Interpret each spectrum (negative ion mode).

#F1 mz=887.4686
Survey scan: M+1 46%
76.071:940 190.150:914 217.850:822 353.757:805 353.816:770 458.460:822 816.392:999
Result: No annotation. Retention 2.0 min. Collision energy 57.

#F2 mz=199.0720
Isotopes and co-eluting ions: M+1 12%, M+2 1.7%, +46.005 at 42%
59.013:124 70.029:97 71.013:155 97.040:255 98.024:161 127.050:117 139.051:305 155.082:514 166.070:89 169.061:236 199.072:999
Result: Ion formula C8H11N2O4-; adduct and structure open. Retention 1.8 min. Collision energy 57.
Peak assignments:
  59.013 C2H3O2-
  70.029 C3H4NO-
  71.013 C3H3O2-
  97.040 C4H5N2O-
  98.024 C4H4NO2-
  127.050 C5H7N2O2-
  139.051 C6H7N2O2-
  155.082 C7H11N2O2-
  169.061 C7H9N2O3-
  199.072 C8H11N2O4- (precursor)

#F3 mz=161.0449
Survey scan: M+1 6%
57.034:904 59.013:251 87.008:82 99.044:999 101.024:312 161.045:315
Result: Ion formula C6H9O5-; adduct and structure open. Class: Fatty Acyls. Retention 1.9 min. Collision energy 57.
Peak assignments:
  57.034 C3H5O-
  59.013 C2H3O2-
  87.008 C3H3O3-
  99.044 C5H7O2-
  101.024 C4H5O3-
  161.045 C6H9O5- (precursor)

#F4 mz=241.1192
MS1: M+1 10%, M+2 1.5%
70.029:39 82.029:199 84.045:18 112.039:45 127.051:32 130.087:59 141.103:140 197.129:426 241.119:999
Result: Ion C11H17N2O4-, likely [M-H]- of C11H18N2O4; structure open. Class: Carboxylic acids and derivatives. Retention 1.7 min. Collision energy 57.
Candidates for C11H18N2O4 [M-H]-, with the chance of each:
  Pyroglutamylleucine, CC(C)CC(NC(=O)C1CCC(=O)N1)C(=O)O (0.41)
  PyroglutamylIsoleucine, CCC(C)C(NC(=O)C1CCC(=O)N1)C(=O)O (0.28)
  2-[(5-oxopyrrolidine-2-carbonyl)amino]hexanoic acid, CCCCC(NC(=O)C1CCC(=O)N1)C(=O)O (0.05)
  other (0.26)
Peak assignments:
  70.029 C3H4NO-
  82.029 C4H4NO-
  84.045 C4H6NO-
  112.039 C5H6NO2-
  127.051 C5H7N2O2-
  130.087 C6H12NO2-
  141.103 C7H13N2O-
  197.129 C10H17N2O2-
  241.119 C11H17N2O4- (precursor)

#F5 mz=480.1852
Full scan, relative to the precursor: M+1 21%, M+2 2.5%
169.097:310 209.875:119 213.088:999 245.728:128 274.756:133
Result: No annotation. Retention 1.7 min. Collision energy 57.

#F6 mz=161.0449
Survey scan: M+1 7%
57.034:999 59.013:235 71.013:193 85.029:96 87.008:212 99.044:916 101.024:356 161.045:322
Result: Ion formula C6H9O5-; adduct and structure open. Class: Fatty Acyls. Retention 2.0 min. Collision energy 57.
Peak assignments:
  57.034 C3H5O-
  59.013 C2H3O2-
  71.013 C3H3O2-
  85.029 C4H5O2-
  87.008 C3H3O3-
  99.044 C5H7O2-
  101.024 C4H5O3-
  161.045 C6H9O5- (precursor)

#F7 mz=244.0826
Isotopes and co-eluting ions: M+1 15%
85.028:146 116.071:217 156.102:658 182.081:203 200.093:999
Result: Ion C10H14NO6-, likely [M-H]- of C10H15NO6; structure open. Class: Carboxylic acids and derivatives. Retention 1.9 min. Collision energy 57.
Peak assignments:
  85.028 C4H5O2-
  116.071 C5H10NO2-
  156.102 C8H14NO2-
  182.081 C9H12NO3-
  200.093 C9H14NO4-

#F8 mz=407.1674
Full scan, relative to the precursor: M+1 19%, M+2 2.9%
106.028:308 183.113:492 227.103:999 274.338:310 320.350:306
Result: No annotation. Retention 2.0 min. Collision energy 57.

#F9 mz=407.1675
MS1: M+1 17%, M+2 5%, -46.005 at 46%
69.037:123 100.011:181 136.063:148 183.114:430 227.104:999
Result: No annotation. Retention 1.9 min. Collision energy 57.

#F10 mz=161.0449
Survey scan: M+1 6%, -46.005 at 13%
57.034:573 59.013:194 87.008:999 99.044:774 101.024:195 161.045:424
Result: Ion formula C6H9O5-; adduct and structure open. Retention 1.8 min. Collision energy 57.
Peak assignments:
  57.034 C3H5O-
  59.013 C2H3O2-
  87.008 C3H3O3-
  99.044 C5H7O2-
  101.024 C4H5O3-
  161.045 C6H9O5- (precursor)

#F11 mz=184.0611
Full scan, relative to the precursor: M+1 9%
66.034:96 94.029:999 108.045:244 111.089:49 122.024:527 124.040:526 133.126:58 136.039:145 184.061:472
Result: Ion formula C8H10NO4-; adduct and structure open. Retention 1.8 min. Collision energy 57.
Peak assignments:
  66.034 C4H4N-
  94.029 C5H4NO-
  108.045 C6H6NO-
  122.024 C6H4NO2-
  124.040 C6H6NO2-
  136.039 C7H6NO2-
  184.061 C8H10NO4- (precursor)

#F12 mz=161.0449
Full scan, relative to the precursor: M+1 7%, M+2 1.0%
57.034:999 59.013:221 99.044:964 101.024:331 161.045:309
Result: Ion formula C6H9O5-; adduct and structure open. Class: Fatty Acyls. Retention 1.9 min. Collision energy 57.
Peak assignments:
  57.034 C3H5O-
  59.013 C2H3O2-
  99.044 C5H7O2-
  101.024 C4H5O3-
  161.045 C6H9O5- (precursor)

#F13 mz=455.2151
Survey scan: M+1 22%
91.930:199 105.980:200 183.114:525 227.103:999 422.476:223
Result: Ion formula C20H31N4O8-; adduct and structure open. Class: Carboxylic acids and derivatives. Another ion of the same compound would help confirm this. Retention 1.9 min. Collision energy 57.
Peak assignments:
  183.114 C9H15N2O2-
  227.103 C10H15N2O4-

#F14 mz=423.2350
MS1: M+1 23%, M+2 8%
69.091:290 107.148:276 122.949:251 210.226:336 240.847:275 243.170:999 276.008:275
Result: Not annotated. Retention 2.0 min. Collision energy 57.

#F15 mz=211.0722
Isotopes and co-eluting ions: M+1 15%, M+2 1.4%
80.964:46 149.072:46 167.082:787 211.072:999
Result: Ion formula C9H11N2O4-; adduct and structure open. Retention 1.8 min. Collision energy 57.
Peak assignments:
  149.072 C8H9N2O-
  167.082 C8H11N2O2-
  211.072 C9H11N2O4- (precursor)

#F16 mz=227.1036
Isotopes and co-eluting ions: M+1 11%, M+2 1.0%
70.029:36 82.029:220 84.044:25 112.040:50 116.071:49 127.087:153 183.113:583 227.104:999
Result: Ion formula C10H15N2O4-; adduct and structure open. Class: Carboxylic acids and derivatives. Retention 2.0 min. Collision energy 57.
Peak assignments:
  70.029 C3H4NO-
  82.029 C4H4NO-
  84.044 C4H6NO-
  112.040 C5H6NO2-
  116.071 C5H10NO2-
  127.087 C6H11N2O-
  183.113 C9H15N2O2-
  227.104 C10H15N2O4- (precursor)

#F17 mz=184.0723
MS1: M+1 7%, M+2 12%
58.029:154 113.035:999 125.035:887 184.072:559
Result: Ion C7H10N3O3-, likely [M-H]- of C7H11N3O3; structure open. Class: Carboxylic acids and derivatives. Retention 2.0 min. Collision energy 57.
Peak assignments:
  58.029 C2H4NO-
  113.035 C4H5N2O2-
  125.035 C5H5N2O2-
  184.072 C7H10N3O3- (precursor)

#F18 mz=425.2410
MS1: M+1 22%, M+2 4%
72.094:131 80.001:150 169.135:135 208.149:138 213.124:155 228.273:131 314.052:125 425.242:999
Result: No annotation. Retention 1.9 min. Collision energy 57.

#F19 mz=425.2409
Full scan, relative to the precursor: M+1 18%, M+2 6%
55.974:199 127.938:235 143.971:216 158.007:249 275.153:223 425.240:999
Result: Unknown. Retention 1.8 min. Collision energy 57.

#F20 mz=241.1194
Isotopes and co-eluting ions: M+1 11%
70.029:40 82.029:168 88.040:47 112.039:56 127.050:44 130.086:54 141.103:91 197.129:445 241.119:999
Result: Ion C11H17N2O4-, likely [M-H]- of C11H18N2O4; structure open. Class: Carboxylic acids and derivatives. Retention 1.8 min. Collision energy 57.
Candidates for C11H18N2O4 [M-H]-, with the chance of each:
  Pyroglutamylleucine, CC(C)CC(NC(=O)C1CCC(=O)N1)C(=O)O (0.41)
  PyroglutamylIsoleucine, CCC(C)C(NC(=O)C1CCC(=O)N1)C(=O)O (0.28)
  2-[(5-oxopyrrolidine-2-carbonyl)amino]hexanoic acid, CCCCC(NC(=O)C1CCC(=O)N1)C(=O)O (0.05)
  other (0.26)
Peak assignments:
  70.029 C3H4NO-
  82.029 C4H4NO-
  88.040 C3H6NO2-
  112.039 C5H6NO2-
  127.050 C5H7N2O2-
  130.086 C6H12NO2-
  141.103 C7H13N2O-
  197.129 C10H17N2O2-
  241.119 C11H17N2O4- (precursor)

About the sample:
Acquired on: Thermo Q Exactive HF hybrid Orbitrap
Preparation in this study: Drugs (64 mM DMSO stocks) added to BHI at 20 µM; supernatant 20 µL extracted; HILIC (BEH Amide), Q Exactive HF, ESI+ and ESI-, full MS-ddMS2, 60-900 m/z; MS-DIAL.
Study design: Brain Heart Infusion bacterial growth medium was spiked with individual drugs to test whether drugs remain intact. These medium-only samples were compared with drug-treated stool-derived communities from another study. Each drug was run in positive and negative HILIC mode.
Treatment: Lobelinehydrochloride
Run type: medium control
Medium: Brain Heart Infusion
Dose: 20 µM
Material: bacterial growth medium
Dataset: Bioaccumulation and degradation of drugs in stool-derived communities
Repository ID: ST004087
